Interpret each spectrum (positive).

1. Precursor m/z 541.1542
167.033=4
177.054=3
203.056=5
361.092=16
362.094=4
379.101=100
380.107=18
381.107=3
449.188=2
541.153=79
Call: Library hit: Sibiricose A5; C22H30O14; [M+Na]+; COc1cc(C=CC(=O)OC2C(O)C(CO)OC2(CO)OC2OC(CO)C(O)C(O)C2O)ccc1O. Stereochemistry is not determined. Belongs to Phenylpropanoids and polyketides > Cinnamic acids and derivatives. Eluted at 2.9 min.
Annotated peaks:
- 541.153 precursor
- 379.101 C16H20NaO9+
- 361.092 C16H18NaO8+
- 177.054 C8H10NaO3+
- 167.033 C6H8NaO4+

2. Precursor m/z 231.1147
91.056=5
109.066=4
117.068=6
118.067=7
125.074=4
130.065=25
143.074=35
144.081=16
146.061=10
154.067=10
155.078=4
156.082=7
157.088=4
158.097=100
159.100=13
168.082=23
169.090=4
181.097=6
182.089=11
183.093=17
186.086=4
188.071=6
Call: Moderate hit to Tetrahydroharman-3-carboxylic acid, CC1NC(C(=O)O)Cc2c1[nH]c1ccccc21; C13H14N2O2 as [M+H]+. The formula is firmer than the structure. (Alkaloids and derivatives > Harmala alkaloids). Eluted at 2.9 min.
Annotated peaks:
- 188.071 C11H10NO2+ (C2H5N lost)
- 168.082 C12H10N+ (CH5NO2 lost)
- 158.097 C11H12N+ (C2H3NO2 lost)
- 156.082 C11H10N+ (C2H5NO2 lost)
- 154.067 C11H8N+ (C2H7NO2 lost)
- 146.061 C9H8NO+ (C4H7NO lost)
- 143.074 C10H9N+•
- 130.065 C9H8N+
- 118.067 C8H8N+
- 117.068 C4H9N2O2+

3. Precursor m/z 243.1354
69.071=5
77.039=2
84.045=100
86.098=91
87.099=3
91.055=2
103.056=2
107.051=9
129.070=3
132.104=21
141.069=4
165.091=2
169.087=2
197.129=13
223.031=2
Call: The ion is C11H19N2O4+. Likely class: Carboxylic acids and derivatives. Confidence 1.00. Eluted at 2.9 min.
Annotated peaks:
- 132.104 C6H14NO2+
- 107.051 C7H7O+
- 86.098 C5H12N+
- 84.045 C4H6NO+
- 69.071 C5H9+

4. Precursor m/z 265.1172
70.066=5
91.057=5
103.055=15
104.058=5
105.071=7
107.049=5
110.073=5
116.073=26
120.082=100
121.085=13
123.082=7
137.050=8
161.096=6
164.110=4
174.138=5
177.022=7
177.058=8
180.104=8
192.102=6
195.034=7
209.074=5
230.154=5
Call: The ion is C11H18N2NaO4+. Likely class: Carboxylic acids and derivatives. This ion alone may not settle the call. Confidence 0.98. Eluted at 3.0 min.
Annotated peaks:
- 192.102 C9H15NNaO2+ (C2H3NO2 lost)
- 180.104 C10H14NO2+ (CH4NNaO2 lost)
- 161.096 C9H14NaO+
- 123.082 C8H11O+
- 120.082 C8H10N+
- 107.049 C5H8NaO+
- 105.071 C8H9+
- 103.055 C8H7+
- 70.066 C4H8N+

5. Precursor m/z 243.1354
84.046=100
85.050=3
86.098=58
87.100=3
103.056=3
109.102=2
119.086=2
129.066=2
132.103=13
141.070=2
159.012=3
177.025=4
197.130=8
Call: The ion is C11H19N2O4+. Likely class: Carboxylic acids and derivatives. Confidence 1.00. Eluted at 3.0 min.
Annotated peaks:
- 197.130 C10H17N2O2+ (CH2O2 lost)
- 132.103 C6H14NO2+
- 86.098 C5H12N+
- 84.046 C4H6NO+

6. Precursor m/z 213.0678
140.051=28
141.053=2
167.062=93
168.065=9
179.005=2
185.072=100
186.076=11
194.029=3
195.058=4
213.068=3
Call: Ion C12H9N2O2+, likely [M+H]+ of C12H8N2O2; structure open. Confidence 0.99. Eluted at 3.0 min.
Ranked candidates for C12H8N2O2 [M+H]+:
- 9H-pyrido[3,4-b]indole-3-carboxylic acid, O=C(O)c1cc2c(cn1)[nH]c1ccccc12 (0.24)
- 1,6-Phenazinediol, O=c1cccc2[nH]c3c(O)cccc3nc1-2 (0.05)
- something else (0.71)
Annotated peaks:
- 213.068 precursor
- 185.072 C11H9N2O+ (CO lost)
- 167.062 C11H7N2+ (CH2O2 lost)
- 140.051 C10H6N+ (C2H3NO2 lost)

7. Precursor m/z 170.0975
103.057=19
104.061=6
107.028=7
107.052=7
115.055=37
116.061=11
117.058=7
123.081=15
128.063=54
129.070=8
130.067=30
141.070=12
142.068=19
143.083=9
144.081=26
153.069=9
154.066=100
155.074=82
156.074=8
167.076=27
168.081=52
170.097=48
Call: The ion is C12H12N+. Confidence 1.00. Eluted at 3.1 min.
Annotated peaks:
- 170.097 precursor
- 155.074 C11H9N+•
- 154.066 C11H8N+ (CH4 lost)
- 144.081 C10H10N+ (C2H2 lost)
- 142.068 C10H8N+ (C2H4 lost)
- 141.070 C11H9+ (CH3N lost)
- 130.067 C9H8N+ (C3H4 lost)
- 128.063 C10H8+•
- 115.055 C9H7+ (C3H5N lost)

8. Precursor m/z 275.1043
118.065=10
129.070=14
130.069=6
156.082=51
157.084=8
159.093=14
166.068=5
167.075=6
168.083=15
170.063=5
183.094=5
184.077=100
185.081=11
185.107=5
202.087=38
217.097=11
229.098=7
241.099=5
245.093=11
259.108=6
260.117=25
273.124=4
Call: Ion C14H15N2O4+; neutral C14H14N2O4, RDBE 9; structure open. Eluted at 3.1 min.
Annotated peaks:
- 245.093 C13H13N2O3+ (CH2O lost)
- 229.098 C13H13N2O2+ (CH2O2 lost)
- 202.087 C12H12NO2+ (C2H3NO2 lost)
- 184.077 C12H10NO+ (C2H5NO3 lost)
- 183.094 C12H11N2+ (C2H4O4 lost)
- 170.063 C11H8NO+
- 168.083 C12H10N+
- 166.068 C12H8N+
- 159.093 C10H11N2+
- 156.082 C11H10N+
- 129.070 C10H9+
- 118.065 C8H8N+

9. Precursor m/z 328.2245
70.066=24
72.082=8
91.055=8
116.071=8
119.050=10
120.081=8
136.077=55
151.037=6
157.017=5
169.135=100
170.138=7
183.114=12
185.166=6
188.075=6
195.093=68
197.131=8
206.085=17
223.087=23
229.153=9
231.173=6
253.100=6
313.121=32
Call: Ion C16H30N3O4+, likely [M+H]+ of C16H29N3O4; structure open. Confidence 0.95. Eluted at 3.2 min.
Annotated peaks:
- 231.173 C11H23N2O3+ (C5H7NO lost)
- 197.131 C10H17N2O2+
- 185.166 C10H21N2O+
- 183.114 C9H15N2O2+
- 169.135 C9H17N2O+
- 136.077 C8H10NO+
- 120.081 C8H10N+
- 119.050 C8H7O+
- 116.071 C5H10NO2+
- 91.055 C7H7+
- 72.082 C4H10N+
- 70.066 C4H8N+

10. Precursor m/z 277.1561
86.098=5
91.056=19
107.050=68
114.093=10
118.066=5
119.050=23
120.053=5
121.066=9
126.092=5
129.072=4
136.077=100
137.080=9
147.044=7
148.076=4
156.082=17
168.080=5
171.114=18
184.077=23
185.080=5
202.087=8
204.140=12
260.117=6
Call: Level 3: C15H20N2O3 | [M+H]+ | Cyclo(Tyr-Leu) or isomer | c1cc(CC2NC(=O)C(CC(C)C)NC2=O)ccc1O. (Organic acids and derivatives / Carboxylic acids and derivatives). Eluted at 3.2 min.
Annotated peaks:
- 204.140 C13H18NO+ (C2H3NO2 lost)
- 171.114 C8H15N2O2+
- 147.044 C9H7O2+
- 136.077 C8H10NO+
- 126.092 C7H12NO+
- 121.066 C8H9O+
- 119.050 C8H7O+
- 118.066 C8H8N+
- 114.093 C6H12NO+
- 107.050 C7H7O+
- 91.056 C7H7+
- 86.098 C5H12N+

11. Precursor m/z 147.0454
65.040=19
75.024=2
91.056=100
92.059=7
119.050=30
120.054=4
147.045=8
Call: The ion is C9H7O2+. Confidence 1.00. Eluted at 3.3 min.
Annotated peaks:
- 147.045 precursor
- 119.050 C8H7O+ (CO lost)
- 91.056 C7H7+ (C2O2 lost)
- 65.040 C5H5+ (C4H2O2 lost)

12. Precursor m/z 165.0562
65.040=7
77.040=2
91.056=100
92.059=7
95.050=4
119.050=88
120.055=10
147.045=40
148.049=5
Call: The ion is C9H9O3+. Confidence 1.00. Eluted at 3.3 min.
Annotated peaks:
- 147.045 C9H7O2+ (H2O lost)
- 119.050 C8H7O+ (CH2O2 lost)
- 95.050 C6H7O+ (C3H2O2 lost)
- 91.056 C7H7+ (C2H2O3 lost)
- 65.040 C5H5+

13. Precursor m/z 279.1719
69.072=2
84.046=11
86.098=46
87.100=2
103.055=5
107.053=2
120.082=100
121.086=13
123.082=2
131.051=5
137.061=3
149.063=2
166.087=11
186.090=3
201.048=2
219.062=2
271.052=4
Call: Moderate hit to H-Leu-Phe-OH, CC(C)CC(N)C(=O)NC(Cc1ccccc1)C(=O)O; C15H22N2O3 as [M+H]+. The formula is firmer than the structure. Eluted at 3.4 min.
Annotated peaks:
- 166.087 C9H12NO2+
- 120.082 C8H10N+
- 103.055 C8H7+
- 86.098 C5H12N+
- 69.072 C5H9+

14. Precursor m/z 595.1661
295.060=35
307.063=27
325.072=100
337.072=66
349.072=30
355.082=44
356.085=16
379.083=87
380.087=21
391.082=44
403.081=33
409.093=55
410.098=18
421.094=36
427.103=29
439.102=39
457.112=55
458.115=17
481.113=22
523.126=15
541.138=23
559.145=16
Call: [M+H]+ of Vicenin 2 (C27H30O15); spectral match. O=c1cc(-c2ccc(O)cc2)oc2c(C3OC(CO)C(O)C(O)C3O)c(O)c(C3OC(CO)C(O)C(O)C3O)c(O)c12 Ambiguous: 5,7-dihydroxy-3-(4-hydroxyphenyl)-6,8-bis[3,4,5-trihydroxy-6-(hydroxymethyl)oxan-2-yl]chromen-4-one (O=c1c(-c2ccc(O)cc2)coc2c(C3OC(CO)C(O)C(O)C3O)c(O)c(C3OC(CO)C(O)C(O)C3O)c(O)c12) fits too. Compound class: Phenylpropanoids and polyketides > Flavonoids. Eluted at 3.4 min.
Annotated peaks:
- 541.138 C27H25O12+ (3 H2O lost)
- 523.126 C27H23O11+ (H8O4 lost)
- 427.103 C22H19O9+
- 355.082 C19H15O7+
- 337.072 C19H13O6+
- 325.072 C18H13O6+
- 307.063 C18H11O5+

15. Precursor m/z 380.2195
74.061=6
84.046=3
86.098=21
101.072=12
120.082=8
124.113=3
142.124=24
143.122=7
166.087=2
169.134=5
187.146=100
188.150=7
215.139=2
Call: Ion C19H30N3O5+, likely [M+H]+ of C19H29N3O5; structure open. Likely class: Polypeptides. Confidence 0.98. Eluted at 3.7 min.
Ranked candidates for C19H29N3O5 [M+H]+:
- Thr-Ile-Phe, CCC(C)C(NC(=O)C(N)C(C)O)C(=O)NC(Cc1ccccc1)C(=O)O (0.44)
- Thr-Leu-Phe, CC(C)CC(NC(=O)C(N)C(C)O)C(=O)NC(Cc1ccccc1)C(=O)O (0.07)
- something else (0.49)
Annotated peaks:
- 187.146 C9H19N2O2+
- 169.134 C9H17N2O+
- 142.124 C8H16NO+
- 120.082 C8H10N+
- 101.072 C4H9N2O+
- 86.098 C5H12N+
- 74.061 C3H8NO+

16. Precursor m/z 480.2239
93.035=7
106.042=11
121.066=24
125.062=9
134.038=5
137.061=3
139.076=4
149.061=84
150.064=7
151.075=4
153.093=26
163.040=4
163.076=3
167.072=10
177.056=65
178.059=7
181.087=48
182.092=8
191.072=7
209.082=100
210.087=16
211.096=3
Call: Ion C24H34NO9+, likely [M+NH4]+ of C24H30O9; structure open. Confidence 0.95. Eluted at 3.7 min.
Annotated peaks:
- 209.082 C11H13O4+
- 191.072 C11H11O3+
- 181.087 C10H13O3+
- 177.056 C10H9O3+
- 167.072 C9H11O3+
- 163.040 C9H7O3+
- 153.093 C9H13O2+
- 149.061 C9H9O2+
- 139.076 C8H11O2+
- 125.062 C7H9O2+
- 121.066 C8H9O+
- 106.042 C7H6O+•
- 93.035 C6H5O+

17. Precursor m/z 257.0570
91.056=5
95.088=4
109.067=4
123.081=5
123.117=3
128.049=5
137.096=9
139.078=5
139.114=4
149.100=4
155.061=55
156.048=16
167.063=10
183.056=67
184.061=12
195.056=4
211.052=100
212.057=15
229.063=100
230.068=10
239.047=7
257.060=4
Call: Ion C13H9N2O4+, likely [M+H]+ of C13H8N2O4; structure open. Confidence 0.97. Eluted at 3.8 min.
Ranked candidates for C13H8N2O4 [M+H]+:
- 9H-pyrido[3,4-b]indole-1,3-dicarboxylic acid, O=C(O)c1cc2c([nH]c3ccccc32)c(C(=O)O)n1 (in silico) (0.12)
- Phenacein, O=C(O)c1cc(=O)cc2[nH]c3c(O)cccc3nc1-2 (0.10)
- something else (0.78)
Annotated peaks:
- 257.060 precursor
- 239.047 C13H7N2O3+ (H2O lost)
- 229.063 C12H9N2O3+ (CO lost)
- 211.052 C12H7N2O2+ (CH2O2 lost)
- 183.056 C11H7N2O+ (C2H2O3 lost)
- 167.063 C11H7N2+ (C2H2O4 lost)
- 155.061 C10H7N2+

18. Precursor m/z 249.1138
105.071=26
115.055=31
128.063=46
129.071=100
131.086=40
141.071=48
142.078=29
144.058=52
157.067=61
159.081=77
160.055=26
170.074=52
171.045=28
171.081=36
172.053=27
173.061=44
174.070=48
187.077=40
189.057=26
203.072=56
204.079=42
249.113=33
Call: The ion is C14H17O4+. Confidence 1.00. Eluted at 3.8 min.
Annotated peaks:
- 249.113 precursor
- 204.079 C12H12O3+•
- 203.072 C12H11O3+ (C2H6O lost)
- 189.057 C11H9O3+ (C3H8O lost)
- 187.077 C12H11O2+ (C2H6O2 lost)
- 174.070 C11H10O2+•
- 173.061 C11H9O2+ (C3H8O2 lost)
- 172.053 C11H8O2+•
- 171.081 C12H11O+ (C2H6O3 lost)
- 171.045 C11H7O2+ (C3H10O2 lost)
- 170.074 C12H10O+•
- 159.081 C11H11O+ (C3H6O3 lost)
- 157.067 C11H9O+ (C3H8O3 lost)
- 144.058 C10H8O+•
- 141.071 C11H9+
- 131.086 C10H11+
- 129.071 C10H9+
- 128.063 C10H8+•
- 115.055 C9H7+
- 105.071 C8H9+

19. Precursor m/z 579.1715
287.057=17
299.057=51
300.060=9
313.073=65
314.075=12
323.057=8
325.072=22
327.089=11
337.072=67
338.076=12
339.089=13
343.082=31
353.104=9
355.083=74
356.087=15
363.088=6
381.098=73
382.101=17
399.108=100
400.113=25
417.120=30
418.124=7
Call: Ion C27H31O14+, likely [M+H]+ of C27H30O14; structure open. Likely class: Flavonoids. Confidence 1.00. Eluted at 3.8 min.
Annotated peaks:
- 417.120 C21H21O9+
- 399.108 C21H19O8+
- 381.098 C21H17O7+
- 355.083 C19H15O7+
- 353.104 C20H17O6+
- 343.082 C18H15O7+
- 339.089 C19H15O6+
- 337.072 C19H13O6+
- 327.089 C18H15O6+
- 325.072 C18H13O6+
- 323.057 C18H11O6+
- 313.073 C17H13O6+
- 299.057 C16H11O6+
- 287.057 C15H11O6+

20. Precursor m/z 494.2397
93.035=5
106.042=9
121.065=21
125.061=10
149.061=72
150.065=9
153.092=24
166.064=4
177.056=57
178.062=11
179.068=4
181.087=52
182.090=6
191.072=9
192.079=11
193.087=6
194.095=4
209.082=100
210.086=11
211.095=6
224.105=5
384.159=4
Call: Ion C25H36NO9+, likely [M+NH4]+ of C25H32O9; structure open. Confidence 0.98. Eluted at 4.2 min.
Ranked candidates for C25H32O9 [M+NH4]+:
- COc1cc(C(OC(C)=O)C(C)Oc2c(OC)cc(C=CCO)cc2OC)cc(OC)c1OC (0.12)
- something else (0.88)
Annotated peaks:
- 209.082 C11H13O4+
- 193.087 C11H13O3+
- 192.079 C11H12O3+•
- 191.072 C11H11O3+
- 181.087 C10H13O3+
- 177.056 C10H9O3+
- 153.092 C9H13O2+
- 149.061 C9H9O2+
- 125.061 C7H9O2+
- 121.065 C8H9O+
- 93.035 C6H5O+

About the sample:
Species: Zea mays
Instrument: maXis
Preparation in this study: Foodomics extraction protocol for silage samples; LC-MS on a maXis QTOF instrument.
Treatment: after ensiling
Material: corn silage
Data set: Corn silage samples 2017-2018
Repository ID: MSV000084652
